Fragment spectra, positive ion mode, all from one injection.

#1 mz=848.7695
vs (over 60%) at m/z 575.5023.
s (25 to 60%) at m/z 81.0706 [C6H9+] 83.0861 [C6H11+] 95.0860 [C7H11+] 109.1014 [C8H13+] 549.4885 [C35H65O4+] 551.5021 577.5196 [C37H69O4+].
m (5 to 25%) at m/z 79.0551 [C6H7+] 85.1018 [C6H13+] 93.0703 [C7H9+] 97.1016 [C7H13+] 107.0860 [C8H11+] 111.0809 [C7H11O+] 111.1170 [C8H15+] 121.1013 [C9H13+] 123.1170 [C9H15+] 135.1167 [C10H15+] 137.1323 [C10H17+] 149.1325 [C11H17+] 151.1485 [C11H19+] 239.2373 [C16H31O+] 263.2353 265.2525 313.2731.
w (up to 5%) at m/z 92.1118 97.0652 119.0856 125.1320 133.1011 163.1482 165.1634 219.2094 237.2222 247.2419 339.2906.
Call: [M+NH4]+ of TG 50:2, C53H98O6 (rule-based lipid annotation). RT 1910 s.

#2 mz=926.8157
vs (over 60%) at m/z 81.0706 [C6H9+] 95.0861 [C7H11+] 627.5331.
s (25 to 60%) at m/z 79.0549 [C6H7+] 83.0862 [C6H11+] 85.1017 [C6H13+] 91.0549 [C7H7+] 93.0703 [C7H9+] 97.1015 [C7H13+] 107.0857 [C8H11+] 109.1016 [C8H13+] 121.1014 [C9H13+] 123.1170 [C9H15+] 133.1012 [C10H13+] 135.1169 [C10H15+] 577.5192 603.5353 [C39H71O4+] 653.5449.
m (5 to 25%) at m/z 105.0701 [C8H9+] 111.1170 [C8H15+] 119.0856 [C9H11+] 131.0855 [C10H11+] 145.1010 [C11H13+] 147.1166 [C11H15+] 149.1326 [C11H17+] 163.1483 [C12H19+] 265.2518 271.2429 [C20H31+] 289.2541 [C20H33O+] 313.2720 339.2921 549.4876 552.5133 553.5092 601.5173 655.5656.
Call: Lipid: TG 56:5 (C59H104O6, [M+NH4]+). RT 1911 s.

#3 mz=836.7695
vs (over 60%) at m/z 95.0860 [C7H11+] 549.4877 563.5029 565.5188.
s (25 to 60%) at m/z 81.0706 [C6H9+] 83.0862 [C6H11+] 97.1017 [C7H13+] 109.1015 [C8H13+] 537.4879 577.5176.
m (5 to 25%) at m/z 85.1019 [C6H13+] 93.0704 [C7H9+] 111.1171 [C8H15+] 121.1010 [C9H13+] 123.1169 [C9H15+] 135.1171 [C10H15+] 137.1327 [C10H17+] 149.1325 [C11H17+] 237.2210 239.2367 313.2740 [C19H37O3+] 523.4726 [C33H63O4+] 551.5034 591.5327.
w (up to 5%) at m/z 79.0548 92.1121 107.0858 125.1330 151.1481 165.1634 212.2209 219.2107 221.2248 247.2424 265.2530 327.2885.
Call: Lipid: TG 49:1 (C52H98O6, [M+NH4]+). RT 1913 s.

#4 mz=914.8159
vs (over 60%) at m/z 81.0707 [C6H9+] 95.0861 [C7H11+] 615.5341.
s (25 to 60%) at m/z 83.0862 [C6H11+] 93.0705 [C7H9+] 97.1018 [C7H13+] 109.1016 [C8H13+] 121.1015 [C9H13+] 135.1165 [C10H15+] 603.5333 614.5718 617.5479 629.5532 [C41H73O4+] 630.5630 [C41H74O4+•].
m (5 to 25%) at m/z 79.0550 [C6H7+] 85.1021 [C6H13+] 91.0545 [C7H7+] 107.0860 [C8H11+] 123.1171 [C9H15+] 137.1318 149.1325 [C11H17+] 163.1482 [C12H19+] 165.1638 [C12H21+] 180.9441 265.2522 339.2878 463.8292 561.9251 589.5188 590.5217 601.5183 613.5593 [C41H73O3+] 643.5624 899.1480.
w (up to 5%) at m/z 119.1297 450.1946.
Call: Lipid: TG 55:4 (C58H104O6, [M+NH4]+). RT 1916 s.

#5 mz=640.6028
vs (over 60%) at m/z 369.3512.
s (25 to 60%) at m/z 147.1166 [C11H15+] 161.1324 [C12H17+].
m (5 to 25%) at m/z 81.0705 [C6H9+] 83.0861 [C6H11+] 85.1018 [C6H13+] 95.0860 [C7H11+] 97.1017 [C7H13+] 105.0703 [C8H9+] 107.0859 [C8H11+] 109.1016 [C8H13+] 111.1171 [C8H15+] 119.0859 [C9H11+] 121.1012 [C9H13+] 123.1172 [C9H15+] 133.1010 [C10H13+] 135.1168 [C10H15+] 149.1324 [C11H17+] 151.1480 [C11H19+] 163.1478 175.1478 189.1633 201.1635 203.1793 [C15H23+] 215.1792 219.2108 [C16H27+] 229.1945 233.2263 243.2108 [C18H27+] 247.2415 259.2419 287.2737 [C21H35+].
w (up to 5%) at m/z 93.0703 [C7H9+] 125.1329 137.1323 [C10H17+] 257.2261.
Call: cholesteryl ester; CE 16:1; C43H74O2; [M+NH4]+. RT 1919 s.

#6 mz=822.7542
vs (over 60%) at m/z 549.4874 551.5029.
s (25 to 60%) at m/z 81.0706 [C6H9+] 95.0861 [C7H11+] 313.2741 [C19H37O3+].
m (5 to 25%) at m/z 83.0862 [C6H11+] 85.1018 [C6H13+] 97.1018 [C7H13+] 109.1015 [C8H13+] 121.1014 [C9H13+] 123.1171 [C9H15+] 135.1168 [C10H15+] 137.1328 [C10H17+] 219.2103 237.2209 239.2369.
w (up to 5%) at m/z 79.0551 85.0656 93.0705 [C7H9+] 97.0650 107.0862 111.0805 [C7H11O+] 111.1175 125.1333 147.1688 149.1329 [C11H17+] 151.1479 221.2276 283.3450 413.8708 458.1367 523.4710 551.5893 577.5186 677.9109 818.3970.
Call: triacylglycerol; TG 48:1; C51H96O6; [M+NH4]+. Sum composition; the individual chains are not resolved. RT 1924 s.

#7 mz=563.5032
vs (over 60%) at m/z 81.0706 [C6H9+] 95.0860 [C7H11+] 563.5026 [C36H67O4+ precursor].
s (25 to 60%) at m/z 83.0862 [C6H11+] 85.1019 [C6H13+] 97.1016 [C7H13+] 109.1014 [C8H13+] 121.1015 [C9H13+] 123.1167 [C9H15+] 135.1168 [C10H15+] 282.2786 308.2957.
m (5 to 25%) at m/z 93.0703 [C7H9+] 111.1170 [C8H15+] 116.9686 137.1327 [C10H17+] 149.1325 [C11H17+] 233.2259 239.2369 251.2364.
w (up to 5%) at m/z 82.1161 111.0811 [C7H11O+] 151.1477.
Call: Ion formula C36H67O4+; adduct and structure open. Class: Glycerolipids. Confidence 0.99. RT 1925 s.

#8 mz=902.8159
vs (over 60%) at m/z 603.5342.
s (25 to 60%) at m/z 95.0860 [C7H11+].
m (5 to 25%) at m/z 81.0705 [C6H9+] 83.0862 [C6H11+] 93.0703 [C7H9+] 97.1016 [C7H13+] 109.1015 [C8H13+] 121.1014 [C9H13+] 123.1171 [C9H15+] 135.1168 [C10H15+] 149.1326 [C11H17+] 265.2523 339.2892.
w (up to 5%) at m/z 79.0548 85.1016 92.1116 107.0859 [C8H11+] 111.1172 [C8H15+] 113.0960 125.1324 137.1321 151.1477 163.1475 165.1636 247.2422 [C18H31+] 575.5031 631.5660.
Call: [M+NH4]+ of TG 54:3, C57H104O6 (rule-based lipid annotation). RT 1926 s.

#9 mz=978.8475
vs (over 60%) at m/z 81.0705 [C6H9+] 95.0861 [C7H11+] 577.5173.
s (25 to 60%) at m/z 83.0862 [C6H11+] 85.1019 [C6H13+] 91.0548 [C7H7+] 93.0704 [C7H9+] 97.1017 [C7H13+] 107.0859 [C8H11+] 109.1016 [C8H13+] 119.0855 [C9H11+] 121.1013 [C9H13+] 123.1168 [C9H15+] 131.0855 [C10H11+] 135.1171 [C10H15+] 679.5632 705.5778.
m (5 to 25%) at m/z 79.0549 [C6H7+] 92.1049 105.0702 [C8H9+] 111.1175 [C8H15+] 117.0703 [C9H9+] 129.0700 [C10H9+] 133.1013 [C10H13+] 143.0855 [C11H11+] 145.1014 [C11H13+] 149.1324 [C11H17+] 157.1015 [C12H13+] 159.1165 [C12H15+] 171.1168 [C13H15+] 173.1324 [C13H17+] 265.2526 313.2737 367.3003 [C26H39O+] 549.4839 603.5335.
Call: C63H112NO6+; most likely C63H108O6 as [M+NH4]+. No structure assigned. Confidence 0.97. RT 1929 s.

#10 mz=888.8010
vs (over 60%) at m/z 81.0705 [C6H9+] 95.0861 [C7H11+] 577.5190 589.5181 615.5344.
s (25 to 60%) at m/z 83.0862 [C6H11+] 97.1017 [C7H13+] 109.1015 [C8H13+] 121.1016 [C9H13+] 313.2737 591.5331 603.5378 [C39H71O4+].
m (5 to 25%) at m/z 79.0548 [C6H7+] 85.1020 [C6H13+] 91.0546 [C7H7+] 93.0704 [C7H9+] 107.0857 [C8H11+] 111.1171 [C8H15+] 123.1171 [C9H15+] 135.1167 [C10H15+] 137.1321 [C10H17+] 147.1169 [C11H15+] 149.1326 [C11H17+] 151.1479 [C11H19+] 239.2366 259.2408 265.2517 339.2884 563.5076 [C36H67O4+] 575.5024 601.5225 [C39H69O4+] 617.5466.
w (up to 5%) at m/z 133.1014 [C10H13+] 161.1325 [C12H17+] 163.1479 247.2428 [C18H31+].
Call: [M+NH4]+ of TG 53:3, C56H102O6 (rule-based lipid annotation). Sum composition; the individual chains are not resolved. RT 1932 s.

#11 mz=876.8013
vs (over 60%) at m/z 577.5187.
s (25 to 60%) at m/z 95.0861 [C7H11+] 603.5342.
m (5 to 25%) at m/z 81.0706 [C6H9+] 83.0862 [C6H11+] 85.1018 [C6H13+] 97.1017 [C7H13+] 109.1016 [C8H13+] 111.1171 [C8H15+] 121.1012 [C9H13+] 123.1171 [C9H15+] 135.1168 [C10H15+] 239.2371 [C16H31O+] 265.2519.
w (up to 5%) at m/z 79.0550 92.1050 93.0704 99.0808 107.0860 113.0963 125.1331 137.1328 149.1322 [C11H17+] 151.1480 163.1483 165.1639 247.2412 339.2887 549.4877 605.5530.
Call: Lipid: TG 52:2 (C55H102O6, [M+NH4]+). RT 1937 s.

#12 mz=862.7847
vs (over 60%) at m/z 95.0861 [C7H11+] 551.5030 589.5189.
s (25 to 60%) at m/z 81.0705 [C6H9+] 83.0862 [C6H11+] 85.1019 [C6H13+] 109.1014 [C8H13+] 239.2366 313.2732 563.5046 [C36H67O4+] 577.5176.
m (5 to 25%) at m/z 79.0550 [C6H7+] 93.0703 [C7H9+] 97.1017 [C7H13+] 107.0856 [C8H11+] 111.1170 [C8H15+] 121.1013 [C9H13+] 123.1167 [C9H15+] 135.1168 [C10H15+] 137.1324 [C10H17+] 149.1322 [C11H17+] 151.1477 549.4857 565.5172 575.5058 [C37H67O4+] 591.5375 [C38H71O4+].
w (up to 5%) at m/z 91.0545 99.0805 99.1169 125.1326 161.1319 233.2247 251.2350 259.2424 277.2511 561.4905.
Call: triacylglycerol; TG 51:2; C54H100O6; [M+NH4]+. RT 1943 s.

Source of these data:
Species: Homo sapiens
MS platform: Exactive (Thermo Scientific)
Study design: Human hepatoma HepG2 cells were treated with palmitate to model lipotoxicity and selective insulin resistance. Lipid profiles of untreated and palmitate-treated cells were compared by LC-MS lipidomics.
Sample: extract: chloroform/methanol; material: hepatoma cells; treatment: palmitate; strain: HepG2
Project: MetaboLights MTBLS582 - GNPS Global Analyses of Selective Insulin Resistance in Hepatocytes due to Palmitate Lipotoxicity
Tags: Homo sapiens
